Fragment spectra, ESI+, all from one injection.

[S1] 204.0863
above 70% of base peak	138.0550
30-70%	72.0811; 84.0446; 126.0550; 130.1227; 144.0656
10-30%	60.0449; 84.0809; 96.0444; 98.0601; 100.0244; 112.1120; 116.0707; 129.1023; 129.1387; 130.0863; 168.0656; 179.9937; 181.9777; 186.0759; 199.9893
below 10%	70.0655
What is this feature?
Ion formula C8H14NO5+; adduct and structure open. Class: Organooxygen compounds. Possibly formed in the source. Elutes at 0.3 min.
Peak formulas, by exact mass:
m/z 186.0759 C8H12NO4+ (H2O lost)
m/z 168.0656 C8H10NO3+ (2 H2O lost)
m/z 144.0656 C6H10NO3+ (C2H4O2 lost)
m/z 138.0550 C7H8NO2+ (CH6O3 lost)
m/z 130.0863 C6H12NO2+ (C2H2O3 lost)
m/z 126.0550 C6H8NO2+ (C2H6O3 lost)
m/z 116.0707 C5H10NO2+ (C3H4O3 lost)
m/z 98.0601 C5H8NO+ (C3H6O4 lost)
m/z 96.0444 C5H6NO+ (C3H8O4 lost)
m/z 84.0809 C5H10N+ (C3H4O5 lost)
m/z 84.0446 C4H6NO+ (C4H8O4 lost)
m/z 72.0811 C4H10N+ (C4H4O5 lost)
m/z 70.0655 C4H8N+ (C4H6O5 lost)
m/z 60.0449 C2H6NO+ (C6H8O4 lost)

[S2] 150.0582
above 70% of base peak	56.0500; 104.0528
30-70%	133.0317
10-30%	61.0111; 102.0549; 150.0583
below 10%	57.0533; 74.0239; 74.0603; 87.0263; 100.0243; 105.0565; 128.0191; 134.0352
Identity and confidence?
Methionine, C5H11NO2S, [M+H]+, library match (level 2). SMILES CSCCC(N)C(=O)O. Belongs to Organic acids and derivatives / Carboxylic acids and derivatives. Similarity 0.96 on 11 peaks. Elutes at 0.4 min.
Peak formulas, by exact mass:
m/z 150.0583 C5H12NO2S+ (precursor)
m/z 133.0317 C5H9O2S+ (NH3 lost)
m/z 104.0528 C4H10NS+ (CH2O2 lost)
m/z 102.0549 C4H8NO2+ (CH4S lost)
m/z 87.0263 C4H7S+ (CH5NO2 lost)
m/z 74.0603 C3H8NO+ (C2H4OS lost)
m/z 74.0239 C2H4NO2+ (C3H8S lost)
m/z 61.0111 C2H5S+ (C3H7NO2 lost)
m/z 56.0500 C3H6N+ (C2H6O2S lost)

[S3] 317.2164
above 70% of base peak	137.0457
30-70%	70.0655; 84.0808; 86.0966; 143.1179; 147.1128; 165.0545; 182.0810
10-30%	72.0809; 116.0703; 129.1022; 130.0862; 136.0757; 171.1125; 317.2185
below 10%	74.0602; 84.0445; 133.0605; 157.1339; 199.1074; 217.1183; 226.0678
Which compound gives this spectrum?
Ion C14H29N4O4+, likely [M+H]+ of C14H28N4O4; structure open. Class: Polypeptides. Elutes at 0.4 min.
Peak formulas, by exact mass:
m/z 317.2185 C14H29N4O4+ (precursor)
m/z 217.1183 C9H17N2O4+ (C5H12N2 lost)
m/z 199.1074 C9H15N2O3+ (C5H14N2O lost)
m/z 171.1125 C8H15N2O2+ (C6H14N2O2 lost)
m/z 165.0545 C9H9O3+ (C5H20N4O lost)
m/z 157.1339 C8H17N2O+ (C6H12N2O3 lost)
m/z 147.1128 C6H15N2O2+ (C8H14N2O2 lost)
m/z 143.1179 C7H15N2O+ (C7H14N2O3 lost)
m/z 137.0457 C5H5N4O+ (C9H24O3 lost)
m/z 136.0757 C8H10NO+ (C6H19N3O3 lost)
m/z 133.0605 C4H9N2O3+ (C10H20N2O lost)
m/z 130.0862 C6H12NO2+ (C8H17N3O2 lost)
m/z 129.1022 C6H13N2O+ (C8H16N2O3 lost)
m/z 116.0703 C5H10NO2+
m/z 86.0966 C5H12N+
m/z 84.0808 C5H10N+
m/z 74.0602 C3H8NO+
m/z 72.0809 C4H10N+
m/z 70.0655 C4H8N+
Ranked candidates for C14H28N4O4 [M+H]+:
glycylisoleucyllysine, CCC(C)C(NC(=O)CN)C(=O)NC(CCCCN)C(=O)O, p=6%
leucylglycyllysine, CC(C)CC(N)C(=O)NCC(=O)NC(CCCCN)C(=O)O, p=3%
isoleucylglycyllysine, CCC(C)C(N)C(=O)NCC(=O)NC(CCCCN)C(=O)O, p=3%
something else, p=88%

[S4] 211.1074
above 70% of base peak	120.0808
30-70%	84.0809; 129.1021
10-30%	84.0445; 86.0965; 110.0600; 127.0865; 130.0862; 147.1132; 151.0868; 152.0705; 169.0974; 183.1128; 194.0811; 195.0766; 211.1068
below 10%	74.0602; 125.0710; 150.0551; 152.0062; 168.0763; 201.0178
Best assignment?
Tentative composition C10H15N2O3+. Elutes at 0.4 min.
Peak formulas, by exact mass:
m/z 211.1068 C10H15N2O3+ (precursor)
m/z 195.0766 C9H11N2O3+ (CH4 lost)
m/z 194.0811 C10H12NO3+ (NH3 lost)
m/z 183.1128 C9H15N2O2+ (CO lost)
m/z 169.0974 C8H13N2O2+ (C2H2O lost)
m/z 152.0705 C8H10NO2+ (C2H5NO lost)
m/z 151.0868 C8H11N2O+ (C2H4O2 lost)
m/z 150.0551 C8H8NO2+ (C2H7NO lost)
m/z 130.0862 C6H12NO2+ (C4H3NO lost)
m/z 129.1021 C6H13N2O+ (C4H2O2 lost)
m/z 127.0865 C6H11N2O+ (C4H4O2 lost)
m/z 125.0710 C6H9N2O+ (C4H6O2 lost)
m/z 120.0808 C8H10N+ (C2H5NO3 lost)
m/z 110.0600 C6H8NO+ (C4H7NO2 lost)
m/z 86.0965 C5H12N+ (C5H3NO3 lost)
m/z 84.0809 C5H10N+ (C5H5NO3 lost)
m/z 84.0445 C4H6NO+ (C6H9NO2 lost)
m/z 74.0602 C3H8NO+ (C7H7NO2 lost)

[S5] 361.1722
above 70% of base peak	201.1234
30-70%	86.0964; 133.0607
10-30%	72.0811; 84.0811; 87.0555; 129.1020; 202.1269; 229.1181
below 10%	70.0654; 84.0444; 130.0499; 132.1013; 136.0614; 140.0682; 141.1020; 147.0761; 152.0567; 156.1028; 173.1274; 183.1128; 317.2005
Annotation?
Ion C14H25N4O7+, likely [M+H]+ of C14H24N4O7; structure open. Elutes at 0.4 min.
Peak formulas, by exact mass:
m/z 229.1181 C10H17N2O4+ (C4H8N2O3 lost)
m/z 201.1234 C9H17N2O3+ (C5H8N2O4 lost)
m/z 173.1274 C8H17N2O2+ (C6H8N2O5 lost)
m/z 156.1028 C8H14NO2+
m/z 147.0761 C5H11N2O3+
m/z 141.1020 C7H13N2O+
m/z 136.0614 C4H10NO4+
m/z 133.0607 C4H9N2O3+
m/z 130.0499 C5H8NO3+
m/z 129.1020 C6H13N2O+
m/z 87.0555 C3H7N2O+
m/z 86.0964 C5H12N+
m/z 84.0811 C5H10N+
m/z 84.0444 C4H6NO+
m/z 72.0811 C4H10N+
m/z 70.0654 C4H8N+

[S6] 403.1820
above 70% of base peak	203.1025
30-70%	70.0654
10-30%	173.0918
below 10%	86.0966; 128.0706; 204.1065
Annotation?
Ion C16H27N4O8+, likely [M+H]+ of C16H26N4O8; structure open. Class: Polypeptides. Elutes at 0.5 min.
Peak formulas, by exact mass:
m/z 203.1025 C8H15N2O4+
m/z 173.0918 C7H13N2O3+
m/z 86.0966 C5H12N+
m/z 70.0654 C4H8N+

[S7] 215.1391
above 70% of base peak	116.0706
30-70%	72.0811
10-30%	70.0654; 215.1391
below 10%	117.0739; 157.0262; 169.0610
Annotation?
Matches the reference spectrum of Valylproline. Formula C10H18N2O3, ion [M+H]+, structure O=C(C(N)C(C)C)N1CCCC1C(=O)O. Class: Organic acids and derivatives / Carboxylic acids and derivatives. Elutes at 0.5 min.
Peak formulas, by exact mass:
m/z 215.1391 C10H19N2O3+ (precursor)
m/z 116.0706 C5H10NO2+ (piece *N1CCCC1C(=O)O)
m/z 72.0811 C4H10N+ valine immonium
m/z 70.0654 C4H8N+ pyrrolinium (proline/pyrrolidine immonium)

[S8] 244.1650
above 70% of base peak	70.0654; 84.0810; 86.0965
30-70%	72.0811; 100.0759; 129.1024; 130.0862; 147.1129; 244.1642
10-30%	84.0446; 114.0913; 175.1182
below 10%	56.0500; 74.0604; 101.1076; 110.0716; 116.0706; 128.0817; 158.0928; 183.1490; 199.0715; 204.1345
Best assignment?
Ion C11H22N3O3+, likely [M+H]+ of C11H21N3O3; structure open. Class: Carboxylic acids and derivatives. Elutes at 0.5 min.
Peak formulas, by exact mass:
m/z 244.1642 C11H22N3O3+ (precursor)
m/z 204.1345 C8H18N3O3+ (C3H4 lost)
m/z 183.1490 C10H19N2O+ (CH3NO2 lost)
m/z 158.0928 C6H12N3O2+ (C5H10O lost)
m/z 147.1129 C6H15N2O2+ (C5H7NO lost)
m/z 130.0862 C6H12NO2+ (C5H10N2O lost)
m/z 129.1024 C6H13N2O+ (C5H9NO2 lost)
m/z 128.0817 C5H10N3O+ (C6H12O2 lost)
m/z 116.0706 C5H10NO2+ (C6H12N2O lost)
m/z 114.0913 C6H12NO+ (C5H10N2O2 lost)
m/z 110.0716 C5H8N3+ (C6H14O3 lost)
m/z 101.1076 C5H13N2+ (C6H9NO3 lost)
m/z 100.0759 C5H10NO+ (C6H12N2O2 lost)
m/z 86.0965 C5H12N+ (C6H10N2O3 lost)
m/z 84.0810 C5H10N+ (C6H12N2O3 lost)
m/z 84.0446 C4H6NO+ (C7H16N2O2 lost)
m/z 74.0604 C3H8NO+ (C8H14N2O2 lost)
m/z 72.0811 C4H10N+ (C7H12N2O3 lost)
m/z 70.0654 C4H8N+ (C7H14N2O3 lost)
m/z 56.0500 C3H6N+ (C8H16N2O3 lost)
Ranked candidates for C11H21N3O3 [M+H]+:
prolyllysine, NCCCCC(NC(=O)C1CCCN1)C(=O)O, p=27%
Lysylproline, NCCCCC(N)C(=O)N1CCCC1C(=O)O, p=3%
something else, p=70%

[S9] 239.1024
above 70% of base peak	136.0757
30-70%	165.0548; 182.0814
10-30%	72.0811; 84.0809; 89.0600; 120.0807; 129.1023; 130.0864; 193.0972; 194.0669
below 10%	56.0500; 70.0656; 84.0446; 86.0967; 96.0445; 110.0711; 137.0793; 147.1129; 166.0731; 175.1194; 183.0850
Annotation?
Tentative: Gly-Tyr (C11H14N2O4, [M+H]+), Oc1ccc(CC(NC(=O)CN)C(=O)O)cc1, or a close isomer. Compound class: Organic acids and derivatives / Carboxylic acids and derivatives. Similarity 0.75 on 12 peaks. Elutes at 0.5 min.
Peak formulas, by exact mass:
m/z 193.0972 C10H13N2O2+ (CH2O2 lost)
m/z 182.0814 C9H12NO3+ (C2H3NO lost)
m/z 165.0548 C9H9O3+ (C2H6N2O lost)
m/z 136.0757 C8H10NO+ (C3H5NO3 lost)
m/z 130.0864 C6H12NO2+ (C5H3NO2 lost)
m/z 120.0807 C8H10N+ (C3H5NO4 lost)
m/z 86.0967 C5H12N+ (C6H3NO4 lost)
m/z 84.0809 C5H10N+ (C6H5NO4 lost)
m/z 72.0811 C4H10N+ (C7H5NO4 lost)
m/z 70.0656 C4H8N+ (C7H7NO4 lost)

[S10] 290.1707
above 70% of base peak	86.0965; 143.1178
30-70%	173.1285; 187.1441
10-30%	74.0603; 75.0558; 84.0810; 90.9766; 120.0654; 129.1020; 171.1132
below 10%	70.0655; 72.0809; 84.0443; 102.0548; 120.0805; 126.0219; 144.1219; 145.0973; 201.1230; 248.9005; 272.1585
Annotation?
Ion C12H24N3O5+, likely [M+H]+ of C12H23N3O5; structure open. Elutes at 0.6 min.
Peak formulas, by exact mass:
m/z 201.1230 C9H17N2O3+ (C3H7NO2 lost)
m/z 187.1441 C9H19N2O2+ (C3H5NO3 lost)
m/z 173.1285 C8H17N2O2+ (C4H7NO3 lost)
m/z 171.1132 C8H15N2O2+ (C4H9NO3 lost)
m/z 145.0973 C6H13N2O2+ (C6H11NO3 lost)
m/z 143.1178 C7H15N2O+ (C5H9NO4 lost)
m/z 129.1020 C6H13N2O+ (C6H11NO4 lost)
m/z 120.0805 C8H10N+ (C4H14N2O5 lost)
m/z 120.0654 C4H10NO3+ (C8H14N2O2 lost)
m/z 102.0548 C4H8NO2+ (C8H16N2O3 lost)
m/z 86.0965 C5H12N+
m/z 84.0810 C5H10N+
m/z 84.0443 C4H6NO+
m/z 75.0558 C2H7N2O+
m/z 74.0603 C3H8NO+
m/z 72.0809 C4H10N+
m/z 70.0655 C4H8N+
Ranked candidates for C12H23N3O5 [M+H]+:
Gly-Ile-Thr, CCC(C)C(NC(=O)CN)C(=O)NC(C(=O)O)C(C)O, p=23%
Gly-Leu-Thr, CC(C)CC(NC(=O)CN)C(=O)NC(C(=O)O)C(C)O, p=5%
something else, p=72%

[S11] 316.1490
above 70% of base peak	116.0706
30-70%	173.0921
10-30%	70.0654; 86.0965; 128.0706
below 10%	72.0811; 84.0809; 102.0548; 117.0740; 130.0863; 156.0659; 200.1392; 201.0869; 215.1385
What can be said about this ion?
Ion C13H22N3O6+, likely [M+H]+ of C13H21N3O6; structure open. Elutes at 0.6 min.
Peak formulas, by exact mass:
m/z 215.1385 C10H19N2O3+ (C3H3NO3 lost)
m/z 201.0869 C8H13N2O4+ (C5H9NO2 lost)
m/z 173.0921 C7H13N2O3+ (C6H9NO3 lost)
m/z 156.0659 C7H10NO3+ (C6H12N2O3 lost)
m/z 130.0863 C6H12NO2+ (C7H10N2O4 lost)
m/z 128.0706 C6H10NO2+ (C7H12N2O4 lost)
m/z 116.0706 C5H10NO2+
m/z 102.0548 C4H8NO2+
m/z 86.0965 C5H12N+
m/z 84.0809 C5H10N+
m/z 72.0811 C4H10N+
m/z 70.0654 C4H8N+

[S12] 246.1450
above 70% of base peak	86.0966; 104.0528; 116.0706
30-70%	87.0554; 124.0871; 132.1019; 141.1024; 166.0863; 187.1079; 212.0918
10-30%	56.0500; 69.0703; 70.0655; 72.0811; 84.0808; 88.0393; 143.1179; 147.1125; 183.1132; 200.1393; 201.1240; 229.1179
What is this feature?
Ion C10H20N3O4+, likely [M+H]+ of C10H19N3O4; structure open. Class: Carboxylic acids and derivatives. Elutes at 0.6 min.
Peak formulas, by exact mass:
m/z 229.1179 C10H17N2O4+ (NH3 lost)
m/z 201.1240 C9H17N2O3+ (CH3NO lost)
m/z 200.1393 C9H18N3O2+ (CH2O2 lost)
m/z 187.1079 C8H15N2O3+ (C2H5NO lost)
m/z 183.1132 C9H15N2O2+ (CH5NO2 lost)
m/z 166.0863 C9H12NO2+ (CH8N2O2 lost)
m/z 147.1125 C6H15N2O2+ (C4H5NO2 lost)
m/z 143.1179 C7H15N2O+ (C3H5NO3 lost)
m/z 141.1024 C7H13N2O+ (C3H7NO3 lost)
m/z 132.1019 C6H14NO2+ (C4H6N2O2 lost)
m/z 124.0871 C6H10N3+ (C4H10O4 lost)
m/z 116.0706 C5H10NO2+ (C5H10N2O2 lost)
m/z 88.0393 C3H6NO2+ (C7H14N2O2 lost)
m/z 87.0554 C3H7N2O+ (C7H13NO3 lost)
m/z 86.0966 C5H12N+ (C5H8N2O4 lost)
m/z 84.0808 C5H10N+ (C5H10N2O4 lost)
m/z 72.0811 C4H10N+ (C6H10N2O4 lost)
m/z 70.0655 C4H8N+ (C6H12N2O4 lost)
m/z 69.0703 C5H9+ (C5H11N3O4 lost)
m/z 56.0500 C3H6N+ (C7H14N2O4 lost)
Ranked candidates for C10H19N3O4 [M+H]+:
Asparaginyl-Isoleucine, CCC(C)C(NC(=O)C(N)CC(N)=O)C(=O)O, p=7%
Asn-Leu, CC(C)CC(NC(=O)C(N)CC(N)=O)C(=O)O, p=5%
something else, p=88%

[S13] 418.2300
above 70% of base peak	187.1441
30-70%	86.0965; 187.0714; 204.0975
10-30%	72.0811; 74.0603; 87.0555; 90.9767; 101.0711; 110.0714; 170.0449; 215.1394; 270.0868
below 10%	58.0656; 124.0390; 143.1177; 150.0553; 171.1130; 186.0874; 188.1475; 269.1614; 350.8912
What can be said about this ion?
Ion C17H32N5O7+, likely [M+H]+ of C17H31N5O7; structure open. Class: Polypeptides. Elutes at 0.8 min.
Peak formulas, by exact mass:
m/z 269.1614 C12H21N4O3+ (C5H11NO4 lost)
m/z 215.1394 C10H19N2O3+
m/z 204.0975 C7H14N3O4+
m/z 187.1441 C9H19N2O2+
m/z 187.0714 C7H11N2O4+
m/z 186.0874 C7H12N3O3+
m/z 171.1130 C8H15N2O2+
m/z 170.0449 C7H8NO4+
m/z 150.0553 C8H8NO2+
m/z 143.1177 C7H15N2O+
m/z 124.0390 C6H6NO2+
m/z 110.0714 C5H8N3+
m/z 101.0711 C4H9N2O+
m/z 87.0555 C3H7N2O+
m/z 86.0965 C5H12N+
m/z 74.0603 C3H8NO+
m/z 72.0811 C4H10N+
m/z 58.0656 C3H8N+
Ranked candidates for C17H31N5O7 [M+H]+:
CC(C)CC(NC(=O)C(N)C(C)O)C(=O)NC(CC(N)=O)C(=O)NC(C)C(=O)O (in silico), p=10%
CCC(C)C(NC(=O)C(N)C(C)O)C(=O)NC(CC(N)=O)C(=O)NC(C)C(=O)O (in silico), p=4%
something else, p=86%

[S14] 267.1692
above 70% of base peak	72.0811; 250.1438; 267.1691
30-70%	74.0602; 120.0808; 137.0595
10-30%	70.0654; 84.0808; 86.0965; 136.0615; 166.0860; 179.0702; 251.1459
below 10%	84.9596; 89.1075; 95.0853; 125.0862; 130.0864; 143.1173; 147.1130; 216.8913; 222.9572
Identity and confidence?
Ion formula C14H23N2O3+; adduct and structure open. Class: Phenols. Elutes at 1.0 min.
Peak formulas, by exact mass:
m/z 267.1691 C14H23N2O3+ (precursor)
m/z 250.1438 C14H20NO3+ (NH3 lost)
m/z 179.0702 C10H11O3+ (C4H12N2 lost)
m/z 166.0860 C9H12NO2+ (C5H11NO lost)
m/z 147.1130 C6H15N2O2+ (C8H8O lost)
m/z 143.1173 C7H15N2O+ (C7H8O2 lost)
m/z 137.0595 C8H9O2+ (C6H14N2O lost)
m/z 130.0864 C6H12NO2+ (C8H11NO lost)
m/z 120.0808 C8H10N+ (C6H13NO3 lost)
m/z 95.0853 C7H11+ (C7H12N2O3 lost)
m/z 89.1075 C4H13N2+ (C10H10O3 lost)
m/z 86.0965 C5H12N+ (C9H11NO3 lost)
m/z 84.0808 C5H10N+ (C9H13NO3 lost)
m/z 74.0602 C3H8NO+ (C11H15NO2 lost)
m/z 72.0811 C4H10N+ (C10H13NO3 lost)
m/z 70.0654 C4H8N+ (C10H15NO3 lost)

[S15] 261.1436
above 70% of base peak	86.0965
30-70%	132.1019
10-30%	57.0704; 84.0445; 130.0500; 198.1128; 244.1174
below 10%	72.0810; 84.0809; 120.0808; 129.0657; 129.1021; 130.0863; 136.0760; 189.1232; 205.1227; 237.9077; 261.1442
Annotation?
Level 3: C11H20N2O5 | [M+H]+ | gamma-Glutamylleucine or isomer | C(N)(CCC(O)=NC(CC(C)C)C(=O)O)C(=O)O. Belongs to Organic acids and derivatives / Carboxylic acids and derivatives. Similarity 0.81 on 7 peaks. Elutes at 1.0 min.
Peak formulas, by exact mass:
m/z 261.1442 C11H21N2O5+ (precursor)
m/z 244.1174 C11H18NO5+ (NH3 lost)
m/z 198.1128 C10H16NO3+ (CH5NO2 lost)
m/z 132.1019 C6H14NO2+ (C5H7NO3 lost)
m/z 130.0500 C5H8NO3+ (C6H13NO2 lost)
m/z 86.0965 C5H12N+ (C6H9NO5 lost)
m/z 84.0445 C4H6NO+ (C7H15NO4 lost)

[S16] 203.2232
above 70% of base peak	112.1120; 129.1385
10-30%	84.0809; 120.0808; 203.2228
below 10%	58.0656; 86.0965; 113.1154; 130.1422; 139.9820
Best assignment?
Spermine, C10H26N4, [M+H]+, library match (level 2). SMILES NCCCNCCCCNCCCN. Class: Organic nitrogen compounds > Organonitrogen compounds. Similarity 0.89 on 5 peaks. Elutes at 1.1 min.
Peak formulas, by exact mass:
m/z 203.2228 C10H27N4+ (precursor)
m/z 129.1385 C7H17N2+ (piece *CCCCNCCCN)
m/z 84.0809 C5H10N+ (C5H17N3 lost)
m/z 58.0656 C3H8N+ (C7H19N3 lost)

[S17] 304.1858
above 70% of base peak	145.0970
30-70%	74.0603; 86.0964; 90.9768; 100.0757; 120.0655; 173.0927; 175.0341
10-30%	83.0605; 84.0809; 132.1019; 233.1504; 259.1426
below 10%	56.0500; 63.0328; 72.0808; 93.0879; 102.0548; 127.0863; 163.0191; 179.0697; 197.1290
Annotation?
Ion C13H26N3O5+, likely [M+H]+ of C13H25N3O5; structure open. Class: Polypeptides. Elutes at 1.1 min.
Peak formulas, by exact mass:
m/z 233.1504 C10H21N2O4+ (C3H5NO lost)
m/z 197.1290 C10H17N2O2+ (C3H9NO3 lost)
m/z 179.0697 C10H11O3+ (C3H15N3O2 lost)
m/z 175.0341 C5H7N2O5+ (C8H19N lost)
m/z 173.0927 C7H13N2O3+ (C6H13NO2 lost)
m/z 145.0970 C6H13N2O2+ (C7H13NO3 lost)
m/z 132.1019 C6H14NO2+ (C7H12N2O3 lost)
m/z 127.0863 C6H11N2O+ (C7H15NO4 lost)
m/z 120.0655 C4H10NO3+ (C9H16N2O2 lost)
m/z 102.0548 C4H8NO2+
m/z 100.0757 C5H10NO+
m/z 86.0964 C5H12N+
m/z 84.0809 C5H10N+
m/z 83.0605 C4H7N2+
m/z 74.0603 C3H8NO+
m/z 72.0808 C4H10N+
m/z 56.0500 C3H6N+
Ranked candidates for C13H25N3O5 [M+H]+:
Ala-Thr-Leu, CC(C)CC(NC(=O)C(NC(=O)C(C)N)C(C)O)C(=O)O, p=10%
Thr-Ala-Leu, CC(C)CC(NC(=O)C(C)NC(=O)C(N)C(C)O)C(=O)O, p=6%
Ala-Thr-Ile, CCC(C)C(NC(=O)C(NC(=O)C(C)N)C(C)O)C(=O)O, p=4%
something else, p=80%

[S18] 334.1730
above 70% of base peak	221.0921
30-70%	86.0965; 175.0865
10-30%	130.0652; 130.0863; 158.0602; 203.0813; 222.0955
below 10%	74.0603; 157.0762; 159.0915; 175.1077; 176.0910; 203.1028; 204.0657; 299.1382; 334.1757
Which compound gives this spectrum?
Ion C17H24N3O4+, likely [M+H]+ of C17H23N3O4; structure open. Class: Carboxylic acids and derivatives. Elutes at 1.2 min.
Peak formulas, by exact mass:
m/z 334.1757 C17H24N3O4+ (precursor)
m/z 221.0921 C11H13N2O3+ (C6H11NO lost)
m/z 204.0657 C11H10NO3+ (C6H14N2O lost)
m/z 203.1028 C8H15N2O4+ (C9H9N lost)
m/z 203.0813 C11H11N2O2+ (C6H13NO2 lost)
m/z 175.1077 C7H15N2O3+ (C10H9NO lost)
m/z 175.0865 C10H11N2O+ (C7H13NO3 lost)
m/z 159.0915 C10H11N2+ (C7H13NO4 lost)
m/z 158.0602 C10H8NO+ (C7H16N2O3 lost)
m/z 130.0863 C6H12NO2+
m/z 130.0652 C9H8N+
m/z 86.0965 C5H12N+
m/z 74.0603 C3H8NO+
Ranked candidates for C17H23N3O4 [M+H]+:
CC(C)CC(N)C(=O)NC(CC1C(=O)Nc2ccccc21)C(=O)O (in silico), p=11%
something else, p=89%

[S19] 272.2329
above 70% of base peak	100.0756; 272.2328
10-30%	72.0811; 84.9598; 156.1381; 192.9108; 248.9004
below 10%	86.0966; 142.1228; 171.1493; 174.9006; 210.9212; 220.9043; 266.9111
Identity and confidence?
Ion formula C14H30N3O2+; adduct and structure open. Elutes at 1.3 min.
Peak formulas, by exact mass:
m/z 272.2328 C14H30N3O2+ (precursor)
m/z 156.1381 C9H18NO+ (C5H12N2O lost)
m/z 100.0756 C5H10NO+ (C9H20N2O lost)
m/z 86.0966 C5H12N+ (C9H18N2O2 lost)
m/z 72.0811 C4H10N+

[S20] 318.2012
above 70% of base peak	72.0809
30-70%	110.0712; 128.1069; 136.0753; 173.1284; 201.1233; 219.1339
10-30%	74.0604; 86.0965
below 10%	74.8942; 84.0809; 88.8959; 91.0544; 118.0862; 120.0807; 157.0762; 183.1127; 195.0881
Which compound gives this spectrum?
Ion C14H28N3O5+, likely [M+H]+ of C14H27N3O5; structure open. Elutes at 1.4 min.
Peak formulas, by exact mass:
m/z 219.1339 C9H19N2O4+ (C5H9NO lost)
m/z 201.1233 C9H17N2O3+ (C5H11NO2 lost)
m/z 183.1127 C9H15N2O2+ (C5H13NO3 lost)
m/z 173.1284 C8H17N2O2+ (C6H11NO3 lost)
m/z 157.0762 C10H9N2+ (C4H19NO5 lost)
m/z 136.0753 C8H10NO+ (C6H18N2O4 lost)
m/z 128.1069 C7H14NO+ (C7H14N2O4 lost)
m/z 120.0807 C8H10N+ (C6H18N2O5 lost)
m/z 118.0862 C5H12NO2+
m/z 110.0712 C5H8N3+
m/z 91.0544 C7H7+
m/z 86.0965 C5H12N+
m/z 84.0809 C5H10N+
m/z 74.0604 C3H8NO+
m/z 72.0809 C4H10N+
Ranked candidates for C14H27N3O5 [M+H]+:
Val-Thr-Val, CC(C)C(N)C(=O)NC(C(=O)NC(C(=O)O)C(C)C)C(C)O, p=49%
something else, p=51%

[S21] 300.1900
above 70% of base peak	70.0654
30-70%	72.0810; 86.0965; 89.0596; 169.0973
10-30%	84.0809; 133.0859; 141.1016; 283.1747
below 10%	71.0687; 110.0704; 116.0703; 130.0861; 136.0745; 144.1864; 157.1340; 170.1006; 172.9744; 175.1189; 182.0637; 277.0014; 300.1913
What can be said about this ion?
Ion C14H26N3O4+, likely [M+H]+ of C14H25N3O4; structure open. Class: Carboxylic acids and derivatives. Elutes at 1.5 min.
Peak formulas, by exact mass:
m/z 300.1913 C14H26N3O4+ (precursor)
m/z 169.0973 C8H13N2O2+ (C6H13NO2 lost)
m/z 157.1340 C8H17N2O+ (C6H9NO3 lost)
m/z 141.1016 C7H13N2O+ (C7H13NO3 lost)
m/z 130.0861 C6H12NO2+ (C8H14N2O2 lost)
m/z 116.0703 C5H10NO2+ (C9H16N2O2 lost)
m/z 86.0965 C5H12N+
m/z 84.0809 C5H10N+
m/z 72.0810 C4H10N+
m/z 70.0654 C4H8N+
Ranked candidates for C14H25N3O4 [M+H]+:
Ala-Ile-Pro, CCC(C)C(NC(=O)C(C)N)C(=O)N1CCCC1C(=O)O, p=20%
Ala-Leu-Pro, CC(C)CC(NC(=O)C(C)N)C(=O)N1CCCC1C(=O)O, p=7%
something else, p=73%

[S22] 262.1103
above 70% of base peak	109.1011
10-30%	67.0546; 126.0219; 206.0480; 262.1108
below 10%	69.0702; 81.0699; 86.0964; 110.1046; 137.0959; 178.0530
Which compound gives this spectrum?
Ion C11H20NO4S+, likely [M+H]+ of C11H19NO4S; structure open. Elutes at 1.5 min.
Peak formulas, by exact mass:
m/z 262.1108 C11H20NO4S+ (precursor)
m/z 206.0480 C7H12NO4S+ (C4H8 lost)
m/z 178.0530 C6H12NO3S+ (C5H8O lost)
m/z 126.0219 C2H8NO3S+ (C9H12O lost)
m/z 109.1011 C8H13+ (C3H7NO4S lost)
m/z 69.0702 C5H9+ (C6H11NO4S lost)
m/z 67.0546 C5H7+ (C6H13NO4S lost)

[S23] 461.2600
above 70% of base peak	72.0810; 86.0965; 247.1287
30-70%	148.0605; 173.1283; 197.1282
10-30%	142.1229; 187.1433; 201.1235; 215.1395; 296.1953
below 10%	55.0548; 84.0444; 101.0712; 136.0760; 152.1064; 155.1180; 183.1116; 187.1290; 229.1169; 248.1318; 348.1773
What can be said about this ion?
Ion C20H37N4O8+, likely [M+H]+ of C20H36N4O8; structure open. Class: Polypeptides. Elutes at 1.6 min.
Peak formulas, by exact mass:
m/z 348.1773 C14H26N3O7+ (C6H11NO lost)
m/z 296.1953 C15H26N3O3+ (C5H11NO5 lost)
m/z 247.1287 C10H19N2O5+
m/z 215.1395 C10H19N2O3+
m/z 201.1235 C9H17N2O3+
m/z 197.1282 C10H17N2O2+
m/z 187.1433 C9H19N2O2+
m/z 173.1283 C8H17N2O2+
m/z 148.0605 C5H10NO4+
m/z 142.1229 C8H16NO+
m/z 86.0965 C5H12N+
m/z 72.0810 C4H10N+
Ranked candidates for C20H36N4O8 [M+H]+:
CC(C)CC(N)C(=O)NC(C(=O)NC(C(=O)NC(CCC(=O)O)C(=O)O)C(C)C)C(C)O (in silico), p=7%
CCC(C)C(N)C(=O)NC(C(=O)NC(C(=O)NC(CCC(=O)O)C(=O)O)C(C)C)C(C)O (in silico), p=4%
something else, p=89%

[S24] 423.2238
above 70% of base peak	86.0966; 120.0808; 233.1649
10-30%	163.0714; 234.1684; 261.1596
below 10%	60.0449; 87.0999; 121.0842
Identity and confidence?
Ion C20H31N4O6+, likely [M+H]+ of C20H30N4O6; structure open. Class: Polypeptides. Elutes at 1.6 min.
Peak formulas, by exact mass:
m/z 261.1596 C15H21N2O2+ (C5H10N2O4 lost)
m/z 233.1649 C14H21N2O+ (C6H10N2O5 lost)
m/z 163.0714 C5H11N2O4+
m/z 120.0808 C8H10N+
m/z 86.0966 C5H12N+
m/z 60.0449 C2H6NO+
Ranked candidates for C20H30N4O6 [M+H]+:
CCC(C)C(NC(=O)C(N)Cc1ccccc1)C(=O)NC(CO)C(=O)NCC(=O)O (in silico), p=18%
something else, p=82%

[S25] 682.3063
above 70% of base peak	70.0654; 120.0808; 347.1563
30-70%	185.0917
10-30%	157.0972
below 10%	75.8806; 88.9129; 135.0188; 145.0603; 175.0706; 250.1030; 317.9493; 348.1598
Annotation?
Ion formula C29H44N7O12+; adduct and structure open. Elutes at 1.7 min.
Peak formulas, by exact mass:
m/z 185.0917 C8H13N2O3+
m/z 175.0706 C6H11N2O4+
m/z 157.0972 C7H13N2O2+
m/z 145.0603 C5H9N2O3+
m/z 120.0808 C8H10N+
m/z 70.0654 C4H8N+

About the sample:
Species: Mus musculus
Mass spectrometer: Q Exactive
Study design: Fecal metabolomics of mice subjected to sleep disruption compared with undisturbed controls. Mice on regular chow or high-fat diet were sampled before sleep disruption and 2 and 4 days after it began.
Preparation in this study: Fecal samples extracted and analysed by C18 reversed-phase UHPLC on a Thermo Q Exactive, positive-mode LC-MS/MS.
Time: before sleep disruption
Medium: high-fat diet
Method: C18 RP UHPLC, Q Exactive, positive mode
Latitude and longitude as deposited: 42.06 N, 87.67 W
Strain: C57BL/6N
Material: feces
Treatment: control (no sleep disruption)
Project: ONR MouseStudy
Repository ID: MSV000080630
